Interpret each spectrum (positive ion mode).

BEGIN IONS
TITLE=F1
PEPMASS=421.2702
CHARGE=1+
155.0102 100 C5H8KO3+
98.9840 27 C2H4KO2+
57.0703 19 C4H9+
71.0857 19 C5H11+
95.0854 14 C7H11+
85.1012 11 C6H13+
97.1009 9 C7H13+
83.0854 8 C6H11+
81.0700 6 C6H9+
109.1011 3
123.1165 3
352.2616 3
111.1167 3
253.9186 3
END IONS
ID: The ion is C23H42KO4+. Another ion of the same compound would help confirm this. (p = 0.90). tR 6.8 min.

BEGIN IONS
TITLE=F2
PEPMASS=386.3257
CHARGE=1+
85.0285 100 C4H5O2+
386.3263 40 precursor
60.0812 12 C3H10N+
327.2518 7 C19H35O4+ loss of C3H9N
86.0316 2
225.2204 2
57.0704 1
65.9074 1
END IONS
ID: Lipid: CAR 15:0 (C22H43NO4, [M+H]+). tR 6.4 min.

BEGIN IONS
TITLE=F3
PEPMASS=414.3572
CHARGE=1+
85.0284 100 C4H5O2+
414.3577 35 precursor
60.0811 11 C3H10N+
355.2842 2
57.0338 1
391.2606 1
254.7371 1
95.0861 1
85.1016 1
88.9972 1
57.0702 1
78.9580 1
END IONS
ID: Fragments are those of a acylcarnitine. Mass fits CAR 17:0, C24H47NO4, as [M+H]+. tR 7.1 min.

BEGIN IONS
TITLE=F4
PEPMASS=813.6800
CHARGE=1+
184.0729 100 C5H15NO4P+
86.0962 15 C5H12N+
146.9815 12
207.9978 7
124.9996 2
83.0856 2
57.0703 2
763.0254 1
120.9657 1
60.0811 1
560.3132 1
740.3651 1
483.1879 1
140.1226 1
END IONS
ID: Lipid SM 42:2;O2 (C47H93N2O6P, [M+H]+); chains and positions are not fixed. (p = 0.96). tR 8.4 min.

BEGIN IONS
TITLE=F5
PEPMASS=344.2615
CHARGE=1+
344.2619 100 precursor
240.2678 40 C16H34N+
327.2338 31 C19H35O2S+ loss of NH3
95.0854 26 C7H11+
81.0701 15 C6H9+
298.2544 12
87.0262 12 C4H7S+
101.0414 10 C5H9S+
69.0704 9 C5H9+
83.0856 9 C6H11+
76.0217 8 C2H6NS+
97.1011 8 C7H13+
106.0859 8 C4H12NO2+
138.8929 7
END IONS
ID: Ion C19H38NO2S+, likely [M+H]+ of C19H37NO2S; structure open. Class: Carboxylic acids and derivatives. (p = 0.87). tR 7.1 min.
Ranked candidates for C19H37NO2S [M+H]+: CCCCCCCCCCCCCCCC1NC(C(=O)O)CS1 (in silico) (0.21); something else (0.79)

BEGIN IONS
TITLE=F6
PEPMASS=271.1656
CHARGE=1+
271.1662 100 precursor
148.0869 30 C8H10N3+
124.0863 23 C6H10N3+
230.1409 21
189.1134 21 C10H13N4+ loss of C4H6N2
254.1382 5
231.1226 5
247.8712 4
58.0655 4 C3H8N+
158.1903 4
172.0861 4 C10H10N3+ loss of C4H9N3
61.9286 3
130.0450 3
80.0504 3
END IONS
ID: The ion is C14H19N6+. Another ion of the same compound would help confirm this. (p = 0.98). tR 11.8 min.

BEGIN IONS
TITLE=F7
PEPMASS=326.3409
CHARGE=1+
326.3415 100 precursor
256.2627 13 C16H34NO+ loss of C5H10
186.2201 3
END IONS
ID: The ion is C21H44NO+. (p = 0.99). tR 8.8 min.

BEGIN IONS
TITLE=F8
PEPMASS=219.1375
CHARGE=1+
219.1409 100
157.1009 91 C12H13+ loss of C2H6O2
91.0541 81 C7H7+
159.1171 80 C12H15+ loss of C2H4O2
117.0697 74 C9H9+
119.0853 72 C9H11+
201.1271 66 C14H17O+ loss of H2O
105.0697 58 C8H9+
131.0854 57 C10H11+ loss of C4H8O2
57.0703 56 C4H9+
121.1012 30 C9H13+ loss of C5H6O2
145.1006 25 C11H13+ loss of C3H6O2
183.1167 24 C14H15+ loss of 2 H2O
163.1121 15 C11H15O+ loss of C3H4O
END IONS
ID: The ion is C14H19O2+. (p = 1.00). tR 6.6 min.

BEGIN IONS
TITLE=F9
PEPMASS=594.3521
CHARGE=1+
146.9816 100 C2H5NaO4P+
86.0964 46 C5H12N+
535.2779 30 C27H45NaO7P+ loss of C3H9N
104.1069 18 C5H14NO+
389.3046 9 C25H41O3+
67.0546 7 C5H7+
95.0857 6 C7H11+
105.0702 5 C8H9+
374.7606 5
93.0694 5 C7H9+
243.9819 5
417.1655 4
412.2875 4
67.0076 4
END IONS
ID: Lipid LPC 22:4 (C30H54NO7P, [M+Na]+); chains and positions are not fixed. (p = 0.92). tR 6.4 min.

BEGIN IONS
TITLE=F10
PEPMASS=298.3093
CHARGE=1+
298.3098 100 precursor
102.0910 2 C5H12NO+
57.0701 2 C4H9+
159.8731 2
90.9762 1
173.0156 1
88.0756 1 C4H10NO+
71.0860 1 C5H11+
130.0645 1
58.0290 1 C2H4NO+
END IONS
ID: The ion is C19H40NO+. (p = 0.98). tR 8.6 min.

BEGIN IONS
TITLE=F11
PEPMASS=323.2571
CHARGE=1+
323.2569 100 precursor
305.2465 16 C20H33O2+ loss of H2O
69.0702 12 C5H9+
107.0856 11 C8H11+
95.0854 5 C7H11+
179.1434 5 C12H19O+
83.0856 5 C6H11+
81.0699 4 C6H9+
133.1008 3 C10H13+
121.1009 3 C9H13+
151.1115 3 C10H15O+
67.0547 3 C5H7+
200.1672 3
123.0798 3 C8H11O+
END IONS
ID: Ion C20H35O3+, likely [M+H]+ of C20H34O3; structure open. Class: Hydroxy acids and derivatives. (p = 0.83). tR 8.0 min.
Ranked candidates for C20H34O3 [M+H]+: CCCc1oc(CCCCCCCCCCC(=O)O)c(C)c1C (0.19); CCCCCc1oc(CCCCCCCCC(=O)O)c(C)c1C (0.10); something else (0.71)

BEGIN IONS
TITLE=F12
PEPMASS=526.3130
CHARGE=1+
341.3048 100 C21H41O3+
88.0393 57
106.0498 37 C3H8NO3+
155.0103 36 C3H8O5P+
71.0857 14
57.0703 14
60.0448 11
95.0855 10 C7H11+
342.3084 10
98.9840 10 H4O4P+
85.1012 9
81.0698 8
421.2708 8 C21H42O6P+
173.0205 8 C3H10O6P+
END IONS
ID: C24H48NO9P, [M+H]+: LPS 18:0 or an isomer (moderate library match). (lysophosphatidylserine). tR 7.1 min.

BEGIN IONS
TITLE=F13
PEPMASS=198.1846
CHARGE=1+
91.0541 100 C7H7+
156.1744 11 C10H22N+ loss of C2H2O
198.1847 11 precursor
83.0855 8 C6H11+
181.1008 6
92.0573 4
60.0447 4
106.0650 3
69.0702 3
97.1011 2
139.1480 1
55.0546 1
57.0702 1
139.0861 1
END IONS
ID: Ion C12H24NO+, likely [M+H]+ of C12H23NO; structure open. (p = 0.85). tR 11.8 min.

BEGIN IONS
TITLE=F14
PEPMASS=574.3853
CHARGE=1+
184.0732 100 C5H15NO4P+
104.1069 79 C5H14NO+
86.0964 21 C5H12N+
124.9995 6 C2H6O4P+
60.0810 3
574.3824 3 precursor
230.9701 2
57.0480 1
52.9042 1
END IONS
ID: Lipid: LPC 22:3 (C30H56NO7P, [M+H]+). tR 6.8 min.

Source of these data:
Organism: Mus musculus
Instrument: Q Exactive
Preparation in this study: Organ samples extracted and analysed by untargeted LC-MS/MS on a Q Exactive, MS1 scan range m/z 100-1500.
Sex: female
Material: spleen
Data set: ABX 3D Mouse Plates 22-28
